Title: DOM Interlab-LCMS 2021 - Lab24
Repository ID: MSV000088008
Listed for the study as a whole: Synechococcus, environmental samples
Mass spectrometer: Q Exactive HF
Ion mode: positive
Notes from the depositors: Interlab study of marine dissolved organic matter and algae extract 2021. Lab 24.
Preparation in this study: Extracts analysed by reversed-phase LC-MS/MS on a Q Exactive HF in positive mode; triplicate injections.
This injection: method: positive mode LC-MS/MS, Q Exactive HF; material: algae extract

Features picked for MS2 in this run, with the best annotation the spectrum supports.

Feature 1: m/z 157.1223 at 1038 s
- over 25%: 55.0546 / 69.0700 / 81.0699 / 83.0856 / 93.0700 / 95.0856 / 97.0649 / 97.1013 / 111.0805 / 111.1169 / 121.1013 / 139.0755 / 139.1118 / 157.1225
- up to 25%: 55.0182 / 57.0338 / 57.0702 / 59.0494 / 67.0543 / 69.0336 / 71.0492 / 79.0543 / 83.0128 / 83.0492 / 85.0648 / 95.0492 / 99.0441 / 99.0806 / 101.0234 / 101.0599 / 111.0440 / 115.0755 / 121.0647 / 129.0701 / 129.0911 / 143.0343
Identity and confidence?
Ion C9H17O2+, likely [M+H]+ of C9H16O2; structure open. (p = 0.93).
Chance of each structure for C9H16O2 [M+H]+: Delta-nonalactone, CCCCC1CCCC(=O)O1 0.10; Allyl hexanoate, C=CCOC(=O)CCCCC 0.08; Hept-trans-2-en-1-yl acetate, CCCCC=CCOC(C)=O 0.06; 8-ethyloxocan-2-one, CCC1CCCCCC(=O)O1 0.06; -Nonanolactone, CCCCCC1CCC(=O)O1 0.05; none of these 0.65
Peak assignments: 55.0546 = C4H7+ (C5H10O2 lost); 57.0338 = C3H5O+ (C6H12O lost); 57.0702 = C4H9+ (C5H8O2 lost); 59.0494 = C3H7O+ (C6H10O lost); 67.0543 = C5H7+ (C4H10O2 lost); 69.0700 = C5H9+ (C4H8O2 lost); 71.0492 = C4H7O+ (C5H10O lost); 79.0543 = C6H7+ (C3H10O2 lost); 81.0699 = C6H9+ (C3H8O2 lost); 83.0492 = C5H7O+ (C4H10O lost); 83.0856 = C6H11+ (C3H6O2 lost); 85.0648 = C5H9O+ (C4H8O lost); 93.0700 = C7H9+ (C2H8O2 lost); 95.0492 = C6H7O+ (C3H10O lost); 95.0856 = C7H11+ (C2H6O2 lost); 97.0649 = C6H9O+ (C3H8O lost); 97.1013 = C7H13+ (C2H4O2 lost); 99.0806 = C6H11O+ (C3H6O lost); 101.0599 = C5H9O2+ (C4H8 lost); 111.0805 = C7H11O+ (C2H6O lost); 111.1169 = C8H15+ (CH2O2 lost); 129.0911 = C7H13O2+ (C2H4 lost); 139.1118 = C9H15O+ (H2O lost); 157.1225 = C9H17O2+ precursor

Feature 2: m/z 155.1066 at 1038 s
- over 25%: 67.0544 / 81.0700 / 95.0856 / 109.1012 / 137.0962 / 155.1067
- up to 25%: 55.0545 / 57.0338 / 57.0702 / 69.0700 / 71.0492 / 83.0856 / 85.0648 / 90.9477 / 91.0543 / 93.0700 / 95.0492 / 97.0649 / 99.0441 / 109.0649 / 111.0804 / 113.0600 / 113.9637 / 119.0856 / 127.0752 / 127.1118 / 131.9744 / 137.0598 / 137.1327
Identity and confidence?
Ion C9H15O2+, likely [M+H]+ of C9H14O2; structure open. (p = 0.82).
Chance of each structure for C9H14O2 [M+H]+: 5-pent-1-enyloxolan-2-one, CCCC=CC1CCC(=O)O1 0.18; none of these 0.82
Peak assignments: 55.0545 = C4H7+ (C5H8O2 lost); 57.0338 = C3H5O+ (C6H10O lost); 67.0544 = C5H7+ (C4H8O2 lost); 69.0700 = C5H9+ (C4H6O2 lost); 71.0492 = C4H7O+ (C5H8O lost); 81.0700 = C6H9+ (C3H6O2 lost); 83.0856 = C6H11+ (C3H4O2 lost); 85.0648 = C5H9O+ (C4H6O lost); 91.0543 = C7H7+ (C2H8O2 lost); 93.0700 = C7H9+ (C2H6O2 lost); 95.0492 = C6H7O+ (C3H8O lost); 95.0856 = C7H11+ (C2H4O2 lost); 97.0649 = C6H9O+ (C3H6O lost); 99.0441 = C5H7O2+ (C4H8 lost); 109.0649 = C7H9O+ (C2H6O lost); 109.1012 = C8H13+ (CH2O2 lost); 111.0804 = C7H11O+ (C2H4O lost); 113.0600 = C6H9O2+ (C3H6 lost); 119.0856 = C9H11+ (2 H2O lost); 127.1118 = C8H15O+ (CO lost); 137.0962 = C9H13O+ (H2O lost); 155.1067 = C9H15O2+ precursor

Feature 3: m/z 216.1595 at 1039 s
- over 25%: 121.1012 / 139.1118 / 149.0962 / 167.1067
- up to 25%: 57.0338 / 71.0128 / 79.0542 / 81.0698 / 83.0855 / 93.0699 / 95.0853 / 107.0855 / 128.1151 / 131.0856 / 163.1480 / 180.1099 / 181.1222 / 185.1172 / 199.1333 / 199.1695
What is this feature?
Ion C11H22NO3+, likely [M+NH4]+ of C11H18O3; structure open. (p = 0.99).
Peak assignments: 57.0338 = C3H5O+ (C8H17NO2 lost); 79.0542 = C6H7+ (C5H15NO3 lost); 81.0698 = C6H9+ (C5H13NO3 lost); 83.0855 = C6H11+ (C5H11NO3 lost); 93.0699 = C7H9+ (C4H13NO3 lost); 107.0855 = C8H11+ (C3H11NO3 lost); 131.0856 = C10H11+ (CH11NO3 lost); 139.1118 = C9H15O+ (C2H7NO2 lost); 149.0962 = C10H13O+ (CH9NO2 lost); 167.1067 = C10H15O2+ (CH7NO lost); 181.1222 = C11H17O2+ (H2O + NH3 lost); 185.1172 = C10H17O3+ (CH5N lost); 199.1333 = C11H19O3+ (NH3 lost)

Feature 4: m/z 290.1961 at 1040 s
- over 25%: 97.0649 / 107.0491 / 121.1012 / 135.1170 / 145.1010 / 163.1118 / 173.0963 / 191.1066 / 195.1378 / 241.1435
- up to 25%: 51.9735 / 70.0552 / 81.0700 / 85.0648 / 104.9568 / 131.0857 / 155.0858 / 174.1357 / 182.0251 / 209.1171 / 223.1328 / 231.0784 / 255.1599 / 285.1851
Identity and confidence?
Ion C14H28NO5+, likely [M+NH4]+ of C14H24O5; structure open. (p = 1.00).
Peak assignments: 81.0700 = C6H9+; 85.0648 = C5H9O+; 97.0649 = C6H9O+ (C8H19NO4 lost); 107.0491 = C7H7O+ (C7H21NO4 lost); 131.0857 = C10H11+ (C4H17NO5 lost); 135.1170 = C10H15+ (C4H13NO5 lost); 145.1010 = C11H13+ (C3H15NO5 lost); 155.0858 = C12H11+ (C2H17NO5 lost); 163.1118 = C11H15O+ (C3H13NO4 lost); 173.0963 = C12H13O+ (C2H15NO4 lost); 191.1066 = C12H15O2+ (C2H13NO3 lost); 195.1378 = C12H19O2+ (C2H9NO3 lost); 209.1171 = C12H17O3+ (C2H11NO2 lost); 223.1328 = C13H19O3+ (CH9NO2 lost); 241.1435 = C13H21O4+ (CH7NO lost); 255.1599 = C14H23O4+ (H2O + NH3 lost)

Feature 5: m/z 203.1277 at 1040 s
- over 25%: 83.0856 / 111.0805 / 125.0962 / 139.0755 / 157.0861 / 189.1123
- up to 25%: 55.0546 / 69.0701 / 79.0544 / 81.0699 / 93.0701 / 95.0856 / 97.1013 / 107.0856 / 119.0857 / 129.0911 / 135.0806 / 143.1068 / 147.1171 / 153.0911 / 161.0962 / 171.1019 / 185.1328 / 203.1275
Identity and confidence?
Ion C10H19O4+, likely [M+H]+ of C10H18O4; structure open. Class: Fatty Acyls. (p = 0.96).
Chance of each structure for C10H18O4 [M+H]+: 8-ethoxy-8-oxooctanoic acid, CCOC(=O)CCCCCCC(=O)O 0.18; Dimethyl suberate, COC(=O)CCCCCCC(=O)OC 0.13; Sebacic acid, O=C(O)CCCCCCCCC(=O)O 0.09; COC(=O)CCCCCCCC(=O)O 0.08; none of these 0.52
Peak assignments: 55.0546 = C4H7+ (C6H12O4 lost); 69.0701 = C5H9+ (C5H10O4 lost); 83.0856 = C6H11+ (C4H8O4 lost); 93.0701 = C7H9+ (C3H10O4 lost); 97.1013 = C7H13+ (C3H6O4 lost); 107.0856 = C8H11+ (C2H8O4 lost); 111.0805 = C7H11O+ (C3H8O3 lost); 125.0962 = C8H13O+ (C2H6O3 lost); 129.0911 = C7H13O2+ (C3H6O2 lost); 135.0806 = C9H11O+ (CH8O3 lost); 139.0755 = C8H11O2+ (C2H8O2 lost); 143.1068 = C8H15O2+ (C2H4O2 lost); 153.0911 = C9H13O2+ (CH6O2 lost); 157.0861 = C8H13O3+ (C2H6O lost); 171.1019 = C9H15O3+ (CH4O lost); 189.1123 = C9H17O4+ (CH2 lost); 203.1275 = C10H19O4+ precursor

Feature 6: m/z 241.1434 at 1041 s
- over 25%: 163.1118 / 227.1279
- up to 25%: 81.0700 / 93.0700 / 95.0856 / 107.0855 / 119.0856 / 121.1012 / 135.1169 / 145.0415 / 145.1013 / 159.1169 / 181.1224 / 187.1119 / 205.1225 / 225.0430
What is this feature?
Ion formula C13H21O4+; adduct and structure open. (p = 1.00) Co-elutes with 4, which gives this ion as a fragment: possibly formed in the source.
Peak assignments: 93.0700 = C7H9+ (C6H12O4 lost); 95.0856 = C7H11+ (C6H10O4 lost); 107.0855 = C8H11+ (C5H10O4 lost); 135.1169 = C10H15+ (C3H6O4 lost); 145.1013 = C11H13+ (C2H8O4 lost); 159.1169 = C12H15+ (CH6O4 lost); 163.1118 = C11H15O+ (C2H6O3 lost); 181.1224 = C11H17O2+ (C2H4O2 lost); 187.1119 = C13H15O+ (3 H2O lost); 205.1225 = C13H17O2+ (2 H2O lost); 227.1279 = C12H19O4+ (CH2 lost)

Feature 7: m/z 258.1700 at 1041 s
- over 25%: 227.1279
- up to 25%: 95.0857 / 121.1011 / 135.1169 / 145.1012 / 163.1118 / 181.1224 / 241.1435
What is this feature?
Ion formula C13H24NO4+; adduct and structure open. (p = 1.00).
Peak assignments: 135.1169 = C10H15+ (C3H9NO4 lost); 145.1012 = C11H13+ (C2H11NO4 lost); 163.1118 = C11H15O+ (C2H9NO3 lost); 181.1224 = C11H17O2+ (C2H7NO2 lost); 227.1279 = C12H19O4+ (CH5N lost); 241.1435 = C13H21O4+ (NH3 lost)

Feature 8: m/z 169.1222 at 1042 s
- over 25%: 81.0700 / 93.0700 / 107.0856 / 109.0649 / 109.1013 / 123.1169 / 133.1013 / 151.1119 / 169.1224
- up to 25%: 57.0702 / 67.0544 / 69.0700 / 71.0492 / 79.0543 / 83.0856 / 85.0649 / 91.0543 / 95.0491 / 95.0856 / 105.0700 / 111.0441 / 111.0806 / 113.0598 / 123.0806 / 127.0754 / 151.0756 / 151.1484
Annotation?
Ion C10H17O2+, likely [M+H]+ of C10H16O2; structure open. (p = 0.97).
Peak assignments: 67.0544 = C5H7+ (C5H10O2 lost); 69.0700 = C5H9+ (C5H8O2 lost); 71.0492 = C4H7O+ (C6H10O lost); 81.0700 = C6H9+ (C4H8O2 lost); 83.0856 = C6H11+ (C4H6O2 lost); 93.0700 = C7H9+ (C3H8O2 lost); 95.0491 = C6H7O+ (C4H10O lost); 95.0856 = C7H11+ (C3H6O2 lost); 105.0700 = C8H9+ (C2H8O2 lost); 107.0856 = C8H11+ (C2H6O2 lost); 109.0649 = C7H9O+ (C3H8O lost); 109.1013 = C8H13+ (C2H4O2 lost); 111.0441 = C6H7O2+ (C4H10 lost); 111.0806 = C7H11O+ (C3H6O lost); 123.0806 = C8H11O+ (C2H6O lost); 123.1169 = C9H15+ (CH2O2 lost); 133.1013 = C10H13+ (2 H2O lost); 151.1119 = C10H15O+ (H2O lost); 169.1224 = C10H17O2+ precursor

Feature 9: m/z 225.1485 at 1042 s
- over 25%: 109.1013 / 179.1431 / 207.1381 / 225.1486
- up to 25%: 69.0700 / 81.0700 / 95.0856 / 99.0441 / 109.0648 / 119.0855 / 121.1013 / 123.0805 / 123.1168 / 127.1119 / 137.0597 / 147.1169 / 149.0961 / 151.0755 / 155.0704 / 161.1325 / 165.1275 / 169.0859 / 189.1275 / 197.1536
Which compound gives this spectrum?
Ion C13H21O3+, likely [M+H]+ of C13H20O3; structure open. (p = 0.85).
Peak assignments: 69.0700 = C5H9+ (C8H12O3 lost); 81.0700 = C6H9+ (C7H12O3 lost); 99.0441 = C5H7O2+ (C8H14O lost); 109.0648 = C7H9O+ (C6H12O2 lost); 109.1013 = C8H13+ (C5H8O3 lost); 119.0855 = C9H11+ (C4H10O3 lost); 123.1168 = C9H15+ (C4H6O3 lost); 127.1119 = C8H15O+ (C5H6O2 lost); 137.0597 = C8H9O2+ (C5H12O lost); 147.1169 = C11H15+ (C2H6O3 lost); 149.0961 = C10H13O+ (C3H8O2 lost); 151.0755 = C9H11O2+ (C4H10O lost); 155.0704 = C8H11O3+ (C5H10 lost); 161.1325 = C12H17+ (CH2O2 + H2O lost); 165.1275 = C11H17O+ (C2H4O2 lost); 169.0859 = C9H13O3+ (C4H8 lost); 179.1431 = C12H19O+ (CH2O2 lost); 189.1275 = C13H17O+ (2 H2O lost); 197.1536 = C12H21O2+ (CO lost); 207.1381 = C13H19O2+ (H2O lost); 225.1486 = C13H21O3+ precursor

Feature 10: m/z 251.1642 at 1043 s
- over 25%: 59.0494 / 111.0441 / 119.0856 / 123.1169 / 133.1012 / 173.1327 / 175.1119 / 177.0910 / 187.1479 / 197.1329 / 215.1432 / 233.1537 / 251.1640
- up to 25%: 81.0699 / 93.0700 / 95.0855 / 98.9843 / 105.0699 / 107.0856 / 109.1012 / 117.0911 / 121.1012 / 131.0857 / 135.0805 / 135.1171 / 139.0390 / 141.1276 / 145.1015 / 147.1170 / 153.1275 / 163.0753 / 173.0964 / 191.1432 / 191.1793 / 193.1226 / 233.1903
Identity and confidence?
Ion C15H23O3+, likely [M+H]+ of C15H22O3; structure open. (p = 0.85).
Peak assignments: 59.0494 = C3H7O+ (C12H16O2 lost); 81.0699 = C6H9+ (C9H14O3 lost); 93.0700 = C7H9+ (C8H14O3 lost); 95.0855 = C7H11+ (C8H12O3 lost); 105.0699 = C8H9+ (C7H14O3 lost); 107.0856 = C8H11+ (C7H12O3 lost); 109.1012 = C8H13+ (C7H10O3 lost); 111.0441 = C6H7O2+ (C9H16O lost); 117.0911 = C6H13O2+ (C9H10O lost); 119.0856 = C9H11+ (C6H12O3 lost); 123.1169 = C9H15+ (C6H8O3 lost); 131.0857 = C10H11+ (C5H12O3 lost); 133.1012 = C10H13+ (C5H10O3 lost); 135.0805 = C9H11O+ (C6H12O2 lost); 135.1171 = C10H15+ (C5H8O3 lost); 139.0390 = C7H7O3+ (C8H16 lost); 141.1276 = C9H17O+ (C6H6O2 lost); 145.1015 = C11H13+ (C4H10O3 lost); 147.1170 = C11H15+ (C4H8O3 lost); 153.1275 = C10H17O+ (C5H6O2 lost); 163.0753 = C10H11O2+ (C5H12O lost); 173.0964 = C12H13O+ (C3H10O2 lost); 173.1327 = C13H17+ (C2H6O3 lost); 175.1119 = C12H15O+ (C3H8O2 lost); 177.0910 = C11H13O2+ (C4H10O lost); 187.1479 = C14H19+ (CH2O2 + H2O lost); 191.1432 = C13H19O+ (C2H4O2 lost); 193.1226 = C12H17O2+ (C3H6O lost); 197.1329 = C15H17+ (3 H2O lost); 215.1432 = C15H19O+ (2 H2O lost); 233.1537 = C15H21O2+ (H2O lost); 251.1640 = C15H23O3+ precursor

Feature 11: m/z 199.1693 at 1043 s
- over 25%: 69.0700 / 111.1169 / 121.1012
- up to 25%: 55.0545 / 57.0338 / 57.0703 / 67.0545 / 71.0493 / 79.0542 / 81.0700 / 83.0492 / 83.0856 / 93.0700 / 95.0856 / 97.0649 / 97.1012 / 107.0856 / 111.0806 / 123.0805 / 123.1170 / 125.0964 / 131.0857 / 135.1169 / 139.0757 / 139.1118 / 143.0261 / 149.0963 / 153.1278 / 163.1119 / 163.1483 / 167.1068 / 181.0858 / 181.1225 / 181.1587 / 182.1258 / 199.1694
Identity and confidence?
Ion C12H23O2+, likely [M+H]+ of C12H22O2; structure open. (p = 0.94).
Peak assignments: 55.0545 = C4H7+ (C8H16O2 lost); 57.0338 = C3H5O+ (C9H18O lost); 57.0703 = C4H9+ (C8H14O2 lost); 67.0545 = C5H7+ (C7H16O2 lost); 69.0700 = C5H9+ (C7H14O2 lost); 71.0493 = C4H7O+ (C8H16O lost); 79.0542 = C6H7+ (C6H16O2 lost); 81.0700 = C6H9+ (C6H14O2 lost); 83.0492 = C5H7O+ (C7H16O lost); 83.0856 = C6H11+ (C6H12O2 lost); 93.0700 = C7H9+ (C5H14O2 lost); 95.0856 = C7H11+ (C5H12O2 lost); 97.0649 = C6H9O+ (C6H14O lost); 97.1012 = C7H13+ (C5H10O2 lost); 107.0856 = C8H11+ (C4H12O2 lost); 111.0806 = C7H11O+ (C5H12O lost); 111.1169 = C8H15+ (C4H8O2 lost); 123.1170 = C9H15+ (C3H8O2 lost); 125.0964 = C8H13O+ (C4H10O lost); 135.1169 = C10H15+ (C2H8O2 lost); 139.1118 = C9H15O+ (C3H8O lost); 153.1278 = C10H17O+ (C2H6O lost); 163.1483 = C12H19+ (2 H2O lost); 181.1587 = C12H21O+ (H2O lost); 199.1694 = C12H23O2+ precursor

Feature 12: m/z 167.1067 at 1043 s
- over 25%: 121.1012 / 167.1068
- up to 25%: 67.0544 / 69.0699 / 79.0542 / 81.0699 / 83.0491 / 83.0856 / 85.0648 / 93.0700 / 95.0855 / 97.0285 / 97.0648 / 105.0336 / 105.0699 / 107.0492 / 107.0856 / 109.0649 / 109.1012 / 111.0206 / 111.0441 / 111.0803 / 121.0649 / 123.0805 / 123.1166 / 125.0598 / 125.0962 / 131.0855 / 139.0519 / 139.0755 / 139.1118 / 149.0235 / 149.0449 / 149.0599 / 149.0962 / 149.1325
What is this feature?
Ion formula C10H15O2+; adduct and structure open. Possibly formed in the source. (p = 1.00).
Peak assignments: 67.0544 = C5H7+ (C5H8O2 lost); 69.0699 = C5H9+ (C5H6O2 lost); 79.0542 = C6H7+ (C4H8O2 lost); 81.0699 = C6H9+ (C4H6O2 lost); 83.0491 = C5H7O+ (C5H8O lost); 83.0856 = C6H11+ (C4H4O2 lost); 85.0648 = C5H9O+ (C5H6O lost); 93.0700 = C7H9+ (C3H6O2 lost); 95.0855 = C7H11+ (C3H4O2 lost); 97.0285 = C5H5O2+ (C5H10 lost); 97.0648 = C6H9O+ (C4H6O lost); 105.0336 = C7H5O+ (C3H10O lost); 105.0699 = C8H9+ (C2H6O2 lost); 107.0492 = C7H7O+ (C3H8O lost); 107.0856 = C8H11+ (C2H4O2 lost); 109.0649 = C7H9O+ (C3H6O lost); 109.1012 = C8H13+ (C2H2O2 lost); 111.0441 = C6H7O2+ (C4H8 lost); 111.0803 = C7H11O+ (C3H4O lost); 121.0649 = C8H9O+ (C2H6O lost); 123.0805 = C8H11O+ (C2H4O lost); 123.1166 = C9H15+ (CO2 lost); 125.0598 = C7H9O2+ (C3H6 lost); 125.0962 = C8H13O+ (C2H2O lost); 131.0855 = C10H11+ (2 H2O lost); 139.0755 = C8H11O2+ (C2H4 lost); 139.1118 = C9H15O+ (CO lost); 149.0962 = C10H13O+ (H2O lost); 167.1068 = C10H15O2+ precursor

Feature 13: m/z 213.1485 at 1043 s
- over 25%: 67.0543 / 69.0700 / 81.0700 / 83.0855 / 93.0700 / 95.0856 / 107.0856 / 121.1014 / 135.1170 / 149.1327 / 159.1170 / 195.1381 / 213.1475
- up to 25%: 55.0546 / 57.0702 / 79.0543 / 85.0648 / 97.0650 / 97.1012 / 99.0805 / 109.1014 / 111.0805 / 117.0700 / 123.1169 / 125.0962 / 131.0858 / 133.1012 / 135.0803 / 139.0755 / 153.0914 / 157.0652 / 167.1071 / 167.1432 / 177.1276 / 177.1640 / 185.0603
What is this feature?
Ion formula C12H21O3+; adduct and structure open. (p = 1.00).
Peak assignments: 55.0546 = C4H7+ (C8H14O3 lost); 57.0702 = C4H9+ (C8H12O3 lost); 67.0543 = C5H7+ (C7H14O3 lost); 69.0700 = C5H9+ (C7H12O3 lost); 79.0543 = C6H7+ (C6H14O3 lost); 81.0700 = C6H9+ (C6H12O3 lost); 83.0855 = C6H11+ (C6H10O3 lost); 85.0648 = C5H9O+ (C7H12O2 lost); 93.0700 = C7H9+ (C5H12O3 lost); 95.0856 = C7H11+ (C5H10O3 lost); 97.0650 = C6H9O+ (C6H12O2 lost); 97.1012 = C7H13+ (C5H8O3 lost); 99.0805 = C6H11O+ (C6H10O2 lost); 107.0856 = C8H11+ (C4H10O3 lost); 109.1014 = C8H13+ (C4H8O3 lost); 111.0805 = C7H11O+ (C5H10O2 lost); 117.0700 = C9H9+ (C3H12O3 lost); 123.1169 = C9H15+ (C3H6O3 lost); 125.0962 = C8H13O+ (C4H8O2 lost); 131.0858 = C10H11+ (C2H10O3 lost); 133.1012 = C10H13+ (C2H8O3 lost); 135.0803 = C9H11O+ (C3H10O2 lost); 135.1170 = C10H15+ (C2H6O3 lost); 139.0755 = C8H11O2+ (C4H10O lost); 149.1327 = C11H17+ (CH2O2 + H2O lost); 153.0914 = C9H13O2+ (C3H8O lost); 159.1170 = C12H15+ (3 H2O lost); 167.1071 = C10H15O2+ (C2H6O lost); 167.1432 = C11H19O+ (CH2O2 lost); 177.1276 = C12H17O+ (2 H2O lost); 195.1381 = C12H19O2+ (H2O lost); 213.1475 = C12H21O3+ precursor

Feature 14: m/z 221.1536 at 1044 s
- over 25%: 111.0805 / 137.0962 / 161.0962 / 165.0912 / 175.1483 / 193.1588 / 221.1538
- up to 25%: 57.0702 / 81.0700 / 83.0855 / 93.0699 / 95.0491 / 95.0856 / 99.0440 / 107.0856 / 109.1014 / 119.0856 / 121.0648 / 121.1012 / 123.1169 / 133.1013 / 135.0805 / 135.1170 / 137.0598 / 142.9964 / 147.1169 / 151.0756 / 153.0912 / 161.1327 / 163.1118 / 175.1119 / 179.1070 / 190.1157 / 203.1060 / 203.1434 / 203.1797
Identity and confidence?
Ion C14H21O2+, likely [M+H]+ of C14H20O2; structure open. (p = 0.78).
Chance of each structure for C14H20O2 [M+H]+: 2,6-Di-tert-butyl-1,4-benzoquinone, CC(C)(C)C1=CC(=O)C=C(C(C)(C)C)C1=O 0.16; 3,5-Di-tert-butyl-o-benzoquinone, CC(C)(C)C1=CC(=O)C(=O)C(C(C)(C)C)=C1 0.07; CC(C)(C)C1=CC(=O)C(C(C)(C)C)=CC1=O 0.05; none of these 0.72
Peak assignments: 57.0702 = C4H9+ (C10H12O2 lost); 81.0700 = C6H9+ (C8H12O2 lost); 83.0855 = C6H11+ (C8H10O2 lost); 93.0699 = C7H9+ (C7H12O2 lost); 95.0491 = C6H7O+ (C8H14O lost); 95.0856 = C7H11+ (C7H10O2 lost); 99.0440 = C5H7O2+ (C9H14 lost); 107.0856 = C8H11+ (C6H10O2 lost); 109.1014 = C8H13+ (C6H8O2 lost); 111.0805 = C7H11O+ (C7H10O lost); 119.0856 = C9H11+ (C5H10O2 lost); 121.0648 = C8H9O+ (C6H12O lost); 123.1169 = C9H15+ (C5H6O2 lost); 133.1013 = C10H13+ (C4H8O2 lost); 135.0805 = C9H11O+ (C5H10O lost); 135.1170 = C10H15+ (C4H6O2 lost); 137.0598 = C8H9O2+ (C6H12 lost); 137.0962 = C9H13O+ (C5H8O lost); 147.1169 = C11H15+ (C3H6O2 lost); 151.0756 = C9H11O2+ (C5H10 lost); 153.0912 = C9H13O2+ (C5H8 lost); 161.0962 = C11H13O+ (C3H8O lost); 161.1327 = C12H17+ (C2H4O2 lost); 163.1118 = C11H15O+ (C3H6O lost); 165.0912 = C10H13O2+ (C4H8 lost); 175.1119 = C12H15O+ (C2H6O lost); 175.1483 = C13H19+ (CH2O2 lost); 179.1070 = C11H15O2+ (C3H6 lost); 193.1588 = C13H21O+ (CO lost); 203.1434 = C14H19O+ (H2O lost); 221.1538 = C14H21O2+ precursor

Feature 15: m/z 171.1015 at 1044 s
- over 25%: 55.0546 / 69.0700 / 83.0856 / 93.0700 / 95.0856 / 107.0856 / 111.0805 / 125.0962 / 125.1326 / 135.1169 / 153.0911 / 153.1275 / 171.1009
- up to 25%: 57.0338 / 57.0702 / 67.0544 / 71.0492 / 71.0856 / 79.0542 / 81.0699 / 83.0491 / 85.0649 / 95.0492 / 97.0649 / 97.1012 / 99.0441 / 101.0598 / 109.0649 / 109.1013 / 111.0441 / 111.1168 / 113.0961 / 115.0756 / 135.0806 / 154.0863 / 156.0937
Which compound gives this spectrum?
Ion C9H15O3+, likely [M+H]+ of C9H14O3; structure open. (p = 0.94).
Chance of each structure for C9H14O3 [M+H]+: 4-hydroxybut-2-enyl 2-methylbut-2-enoate, CC=C(C)C(=O)OCC=CCO 0.09; [(Z)-hex-2-enyl] 2-oxopropanoate, CCCC=CCOC(=O)C(C)=O 0.04; none of these 0.87
Peak assignments: 55.0546 = C4H7+ (C5H8O3 lost); 57.0338 = C3H5O+ (C6H10O2 lost); 57.0702 = C4H9+ (C5H6O3 lost); 67.0544 = C5H7+ (C4H8O3 lost); 69.0700 = C5H9+ (C4H6O3 lost); 71.0492 = C4H7O+ (C5H8O2 lost); 71.0856 = C5H11+ (C4H4O3 lost); 79.0542 = C6H7+ (C3H8O3 lost); 81.0699 = C6H9+ (C3H6O3 lost); 83.0491 = C5H7O+ (C4H8O2 lost); 83.0856 = C6H11+ (C3H4O3 lost); 85.0649 = C5H9O+ (C4H6O2 lost); 93.0700 = C7H9+ (C2H6O3 lost); 95.0492 = C6H7O+ (C3H8O2 lost); 95.0856 = C7H11+ (C2H4O3 lost); 97.0649 = C6H9O+ (C3H6O2 lost); 97.1012 = C7H13+ (C2H2O3 lost); 99.0441 = C5H7O2+ (C4H8O lost); 101.0598 = C5H9O2+ (C4H6O lost); 107.0856 = C8H11+ (CH2O2 + H2O lost); 109.0649 = C7H9O+ (C2H6O2 lost); 109.1013 = C8H13+ (CH2O3 lost); 111.0441 = C6H7O2+ (C3H8O lost); 111.0805 = C7H11O+ (C2H4O2 lost); 113.0961 = C7H13O+ (C2H2O2 lost); 115.0756 = C6H11O2+ (C3H4O lost); 125.0962 = C8H13O+ (CH2O2 lost); 135.0806 = C9H11O+ (2 H2O lost); 153.0911 = C9H13O2+ (H2O lost); 171.1009 = C9H15O3+ precursor

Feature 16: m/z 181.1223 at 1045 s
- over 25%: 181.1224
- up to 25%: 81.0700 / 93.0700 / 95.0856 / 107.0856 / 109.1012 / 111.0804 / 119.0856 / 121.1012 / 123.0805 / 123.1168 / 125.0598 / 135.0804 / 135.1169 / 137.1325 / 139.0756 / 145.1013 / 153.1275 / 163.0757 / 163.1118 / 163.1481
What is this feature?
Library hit: Dihydroactinidiolide; C11H16O2; [M+H]+; CC1(C)CCCC2(C)OC(=O)C=C12. Possibly an in-source product of 11.
Peak assignments: 81.0700 = C6H9+ (C5H8O2 lost); 93.0700 = C7H9+ (C4H8O2 lost); 95.0856 = C7H11+ (C4H6O2 lost); 107.0856 = C8H11+ (C3H6O2 lost); 109.1012 = C8H13+ (C3H4O2 lost); 119.0856 = C9H11+ (C2H6O2 lost); 123.0805 = C8H11O+ (C3H6O lost); 125.0598 = C7H9O2+ (C4H8 lost); 135.1169 = C10H15+ (CH2O2 lost); 137.1325 = C10H17+ (CO2 lost); 139.0756 = C8H11O2+ (C3H6 lost); 145.1013 = C11H13+ (2 H2O lost); 153.1275 = C10H17O+ (CO lost); 163.1118 = C11H15O+ (H2O lost); 181.1224 = C11H17O2+ precursor

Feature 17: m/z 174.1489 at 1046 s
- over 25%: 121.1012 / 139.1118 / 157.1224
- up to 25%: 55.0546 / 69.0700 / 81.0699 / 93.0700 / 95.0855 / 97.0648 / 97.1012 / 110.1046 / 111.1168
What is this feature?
Ion C9H20NO2+, likely [M+NH4]+ of C9H16O2; structure open. Class: Lactones. (p = 0.98).
Chance of each structure for C9H16O2 [M+NH4]+: -Nonanolactone, CCCCCC1CCC(=O)O1 0.19; 3-Methyl-4-octanolide, CCCCC1OC(=O)CC1C 0.11; 6-methyl-6-propyloxan-2-one, CCCC1(C)CCCC(=O)O1 0.07; 6,6-diethyloxan-2-one, CCC1(CC)CCCC(=O)O1 0.06; 4-methyl-4-pentyloxetan-2-one, CCCCCC1(C)CC(=O)O1 0.04; none of these 0.53
Peak assignments: 69.0700 = C5H9+ (C4H11NO2 lost); 81.0699 = C6H9+ (C3H11NO2 lost); 93.0700 = C7H9+ (C2H11NO2 lost); 95.0855 = C7H11+ (C2H9NO2 lost); 97.0648 = C6H9O+ (C3H11NO lost); 97.1012 = C7H13+ (C2H7NO2 lost); 111.1168 = C8H15+ (CH5NO2 lost); 139.1118 = C9H15O+ (H2O + NH3 lost); 157.1224 = C9H17O2+ (NH3 lost)

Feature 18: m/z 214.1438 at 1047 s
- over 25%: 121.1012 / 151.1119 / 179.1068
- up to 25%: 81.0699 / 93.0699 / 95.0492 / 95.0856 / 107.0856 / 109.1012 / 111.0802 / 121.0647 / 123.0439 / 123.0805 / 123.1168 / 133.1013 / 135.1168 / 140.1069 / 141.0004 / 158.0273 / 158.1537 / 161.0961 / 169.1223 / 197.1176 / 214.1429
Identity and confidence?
Ion C11H20NO3+, likely [M+NH4]+ of C11H16O3; structure open. (p = 0.99).
Peak assignments: 93.0699 = C7H9+ (C4H11NO3 lost); 95.0492 = C6H7O+ (C5H13NO2 lost); 95.0856 = C7H11+ (C4H9NO3 lost); 107.0856 = C8H11+ (C3H9NO3 lost); 109.1012 = C8H13+ (C3H7NO3 lost); 111.0802 = C7H11O+ (C4H9NO2 lost); 121.0647 = C8H9O+ (C3H11NO2 lost); 123.1168 = C9H15+ (C2H5NO3 lost); 133.1013 = C10H13+ (CH7NO3 lost); 135.1168 = C10H15+ (CH5NO3 lost); 151.1119 = C10H15O+ (CH5NO2 lost); 161.0961 = C11H13O+ (2 H2O + NH3 lost); 169.1223 = C10H17O2+ (CH3NO lost); 179.1068 = C11H15O2+ (H2O + NH3 lost); 197.1176 = C11H17O3+ (NH3 lost); 214.1429 = C11H20NO3+ precursor
